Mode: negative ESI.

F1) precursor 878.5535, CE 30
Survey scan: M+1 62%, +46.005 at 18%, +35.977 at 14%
	m_z = 141.9114, intensity = 0.09
	m_z = 167.1507, intensity = 0.08
	m_z = 245.7576, intensity = 0.08
	m_z = 269.2484, intensity = 0.09, ann = C17H33O2-
	m_z = 279.2321, intensity = 0.15, ann = C18H31O2-
	m_z = 293.2118, intensity = 0.11, ann = C18H29O3-
	m_z = 295.2281, intensity = 1.00, ann = C18H31O3-
	m_z = 301.2180, intensity = 0.36, ann = C20H29O2-
	m_z = 303.2331, intensity = 0.11, ann = C20H31O2-
	m_z = 317.2113, intensity = 0.11, ann = C20H29O3-
	m_z = 804.5218, intensity = 0.26
	m_z = 865.7648, intensity = 0.09
Result: C48H81NO11P-; most likely C46H78NO9P as [M+CH3COO]-. No structure assigned. Likely class: Glycerophospholipids. Eluted at 311 s.

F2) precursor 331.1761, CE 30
	m_z = 59.0138, intensity = 1.00, ann = C2H3O2-
	m_z = 87.0089, intensity = 0.14, ann = C3H3O3-
	m_z = 165.0414, intensity = 0.07, ann = C5H9O6- loss of C11H18O
	m_z = 259.8205, intensity = 0.09
	m_z = 271.1198, intensity = 0.18
	m_z = 294.0492, intensity = 0.08
	m_z = 331.1747, intensity = 0.15, ann = C16H27O7- (precursor)
Result: The ion is C16H27O7-. Eluted at 311 s.

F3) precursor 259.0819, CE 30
	m_z = 59.0139, intensity = 0.58, ann = C2H3O2-
	m_z = 87.0085, intensity = 1.00, ann = C3H3O3- loss of C8H12O4
	m_z = 87.0983, intensity = 0.14
	m_z = 97.0663, intensity = 0.15, ann = C6H9O- loss of C5H6O6
	m_z = 99.0449, intensity = 0.20, ann = C5H7O2- loss of C6H8O5
	m_z = 110.8634, intensity = 0.15
	m_z = 111.0819, intensity = 0.17, ann = C7H11O- loss of C4H4O6
	m_z = 113.0616, intensity = 0.21, ann = C6H9O2- loss of C5H6O5
	m_z = 143.0713, intensity = 0.27, ann = C7H11O3- loss of C4H4O4
	m_z = 259.0850, intensity = 0.29, ann = C11H15O7- (precursor)
Result: The ion is C11H15O7-. Eluted at 312 s.

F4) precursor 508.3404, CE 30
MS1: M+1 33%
	m_z = 53.9430, intensity = 0.04
	m_z = 61.9883, intensity = 0.06
	m_z = 121.0294, intensity = 0.07, ann = C7H5O2-
	m_z = 195.9322, intensity = 0.04
	m_z = 196.0383, intensity = 0.07, ann = C5H11NO5P-
	m_z = 311.2956, intensity = 1.00, ann = C20H39O2- loss of C5H12NO5P
	m_z = 311.3380, intensity = 0.07
	m_z = 508.3385, intensity = 0.21, ann = C25H51NO7P- (precursor)
Result: [M-H]- of LPE 20:0, C25H52NO7P (rule-based lipid annotation). Eluted at 312 s.

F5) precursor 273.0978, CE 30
	m_z = 59.0139, intensity = 0.89, ann = C2H3O2-
	m_z = 73.0298, intensity = 0.18, ann = C3H5O2-
	m_z = 87.0090, intensity = 0.22, ann = C3H3O3- loss of C9H14O4
	m_z = 125.0615, intensity = 0.23, ann = C7H9O2- loss of C5H8O5
	m_z = 213.0771, intensity = 1.00, ann = C10H13O5- loss of C2H4O2
	m_z = 273.0976, intensity = 0.84, ann = C12H17O7- (precursor)
Result: The ion is C12H17O7-. Eluted at 312 s.

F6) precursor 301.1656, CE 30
	m_z = 57.0346, intensity = 0.20, ann = C3H5O-
	m_z = 59.0139, intensity = 1.00, ann = C2H3O2-
	m_z = 64.9884, intensity = 0.20, ann = HO4-
	m_z = 87.0090, intensity = 0.35, ann = C3H3O3-
	m_z = 99.0759, intensity = 0.23
	m_z = 301.1670, intensity = 0.42, ann = C15H25O6- (precursor)
Result: The ion is C15H25O6-. Eluted at 312 s.

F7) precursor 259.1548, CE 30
	m_z = 57.0346, intensity = 0.15, ann = C3H5O-
	m_z = 59.0140, intensity = 0.52, ann = C2H3O2-
	m_z = 87.0088, intensity = 1.00, ann = C3H3O3- loss of C10H20O2
	m_z = 232.7498, intensity = 0.15
	m_z = 259.1563, intensity = 0.42, ann = C13H23O5- (precursor)
Result: The ion is C13H23O5-. Eluted at 312 s.

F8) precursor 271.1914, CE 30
	m_z = 59.0137, intensity = 0.44, ann = C2H3O2-
	m_z = 87.0090, intensity = 0.32, ann = C3H3O3- loss of C12H24O
	m_z = 109.0658, intensity = 0.28, ann = C7H9O- loss of C8H18O3
	m_z = 225.1829, intensity = 0.28
	m_z = 232.8673, intensity = 0.32
	m_z = 271.1909, intensity = 1.00, ann = C15H27O4- (precursor)
Result: The ion is C15H27O4-. Eluted at 313 s.

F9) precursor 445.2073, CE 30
	m_z = 59.0138, intensity = 1.00, ann = C2H3O2-
	m_z = 82.0436, intensity = 0.21
	m_z = 87.0089, intensity = 0.27, ann = C3H3O3-
	m_z = 92.8871, intensity = 0.23
	m_z = 171.9392, intensity = 0.22
	m_z = 194.0756, intensity = 0.23
	m_z = 216.1273, intensity = 0.22
Result: The ion is C21H33O10-. This ion alone may not settle the call. Eluted at 313 s.

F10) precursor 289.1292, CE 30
	m_z = 59.0139, intensity = 1.00, ann = C2H3O2-
	m_z = 60.0173, intensity = 0.11
	m_z = 87.0088, intensity = 0.09, ann = C3H3O3-
	m_z = 251.8539, intensity = 0.10
	m_z = 289.1296, intensity = 0.27, ann = C13H21O7- (precursor)
Result: The ion is C13H21O7-. Eluted at 314 s.

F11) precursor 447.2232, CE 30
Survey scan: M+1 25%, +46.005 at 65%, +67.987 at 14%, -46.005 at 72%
	m_z = 57.0343, intensity = 0.24, ann = C3H5O-
	m_z = 59.0138, intensity = 1.00, ann = C2H3O2-
	m_z = 87.0086, intensity = 0.22, ann = C3H3O3-
	m_z = 104.9197, intensity = 0.25
	m_z = 148.9038, intensity = 0.22
Result: The ion is C21H35O10-. Likely class: Prenol lipids. Eluted at 314 s.

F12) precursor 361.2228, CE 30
	m_z = 51.9486, intensity = 0.14
	m_z = 57.0348, intensity = 0.17, ann = C3H5O-
	m_z = 59.0139, intensity = 1.00, ann = C2H3O2-
	m_z = 73.0296, intensity = 0.17, ann = C3H5O2-
	m_z = 87.0090, intensity = 0.22, ann = C3H3O3-
	m_z = 105.9417, intensity = 0.15
	m_z = 112.1488, intensity = 0.15
	m_z = 113.0614, intensity = 0.20, ann = C6H9O2-
	m_z = 195.0520, intensity = 0.16
	m_z = 339.9844, intensity = 0.14
Result: The ion is C18H33O7-. Eluted at 315 s.

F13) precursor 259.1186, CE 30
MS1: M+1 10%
	m_z = 57.0346, intensity = 0.18, ann = C3H5O-
	m_z = 59.0139, intensity = 0.55, ann = C2H3O2-
	m_z = 73.0297, intensity = 0.15, ann = C3H5O2- loss of C9H14O4
	m_z = 87.0086, intensity = 0.95, ann = C3H3O3- loss of C9H16O3
	m_z = 99.0452, intensity = 0.21, ann = C5H7O2- loss of C7H12O4
	m_z = 120.1253, intensity = 0.13
	m_z = 143.0720, intensity = 0.21, ann = C7H11O3- loss of C5H8O3
	m_z = 259.1193, intensity = 1.00, ann = C12H19O6- (precursor)
Result: The ion is C12H19O6-. Eluted at 315 s.

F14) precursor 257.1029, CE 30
	m_z = 59.0140, intensity = 0.58, ann = C2H3O2- loss of C10H14O4
	m_z = 87.0089, intensity = 0.90, ann = C3H3O3- loss of C9H14O3
	m_z = 99.0458, intensity = 0.43, ann = C5H7O2- loss of C7H10O4
	m_z = 153.0934, intensity = 0.81
	m_z = 155.0710, intensity = 0.46, ann = C8H11O3- loss of C4H6O3
	m_z = 246.0036, intensity = 0.45
	m_z = 257.1059, intensity = 1.00, ann = C12H17O6- (precursor)
Result: The ion is C12H17O6-. Eluted at 315 s.

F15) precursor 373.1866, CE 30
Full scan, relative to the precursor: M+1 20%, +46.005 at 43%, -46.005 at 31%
	m_z = 59.0138, intensity = 1.00, ann = C2H3O2-
	m_z = 97.0658, intensity = 0.27, ann = C6H9O-
	m_z = 113.0612, intensity = 0.22, ann = C6H9O2-
	m_z = 143.0725, intensity = 0.24
	m_z = 231.7349, intensity = 0.19
	m_z = 358.2641, intensity = 0.20
Result: The ion is C18H29O8-. Eluted at 315 s.

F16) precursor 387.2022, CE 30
	m_z = 59.0137, intensity = 1.00, ann = C2H3O2-
	m_z = 63.8851, intensity = 0.21
	m_z = 87.0090, intensity = 0.30, ann = C3H3O3-
	m_z = 99.0457, intensity = 0.20, ann = C5H7O2-
	m_z = 119.9836, intensity = 0.17
	m_z = 143.0710, intensity = 0.31, ann = C7H11O3-
	m_z = 387.2043, intensity = 0.31, ann = C19H31O8- (precursor)
Result: The ion is C19H31O8-. Eluted at 315 s.

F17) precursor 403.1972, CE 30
	m_z = 59.0138, intensity = 1.00, ann = C2H3O2-
	m_z = 97.0657, intensity = 0.31, ann = C6H9O-
	m_z = 113.0612, intensity = 0.25, ann = C6H9O2-
	m_z = 307.2631, intensity = 0.23
Result: The ion is C19H31O9-. Eluted at 316 s.

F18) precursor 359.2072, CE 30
	m_z = 59.0138, intensity = 1.00, ann = C2H3O2-
	m_z = 87.0089, intensity = 0.23, ann = C3H3O3-
	m_z = 113.0601, intensity = 0.12, ann = C6H9O2-
	m_z = 151.9877, intensity = 0.10
Result: The ion is C18H31O7-. Eluted at 316 s.

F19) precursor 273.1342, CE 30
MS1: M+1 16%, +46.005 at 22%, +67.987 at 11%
	m_z = 59.0139, intensity = 0.90, ann = C2H3O2-
	m_z = 87.0088, intensity = 0.45, ann = C3H3O3- loss of C10H18O3
	m_z = 97.0662, intensity = 0.22, ann = C6H9O- loss of C7H12O5
	m_z = 169.0870, intensity = 0.20, ann = C9H13O3- loss of C4H8O3
	m_z = 213.0774, intensity = 0.93, ann = C10H13O5- loss of C3H8O
	m_z = 273.1354, intensity = 1.00, ann = C13H21O6- (precursor)
Result: The ion is C13H21O6-. Eluted at 317 s.

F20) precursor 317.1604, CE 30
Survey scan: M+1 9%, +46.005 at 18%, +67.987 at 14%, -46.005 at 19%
	m_z = 51.0449, intensity = 0.15
	m_z = 54.8979, intensity = 0.17
	m_z = 57.0346, intensity = 0.25, ann = C3H5O-
	m_z = 59.0137, intensity = 1.00, ann = C2H3O2-
	m_z = 73.0596, intensity = 0.18
	m_z = 87.0088, intensity = 0.39, ann = C3H3O3-
	m_z = 99.0449, intensity = 0.74, ann = C5H7O2-
	m_z = 113.0606, intensity = 0.20, ann = C6H9O2-
	m_z = 158.0319, intensity = 0.16
	m_z = 297.2049, intensity = 0.14
	m_z = 317.1587, intensity = 0.36, ann = C15H25O7- (precursor)
Result: The ion is C15H25O7-. Eluted at 317 s.

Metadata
Organism or sample type: Caenorhabditis elegans
MS platform: Thermo Orbitrap ID-X Tribrid
Material: whole worms (day 1 adults)
Method: negative mode lipidomics, C18
Time: day 1 adult
Genotype: wild type
Medium: NGM plates with OP50, 51 mM NaCl
This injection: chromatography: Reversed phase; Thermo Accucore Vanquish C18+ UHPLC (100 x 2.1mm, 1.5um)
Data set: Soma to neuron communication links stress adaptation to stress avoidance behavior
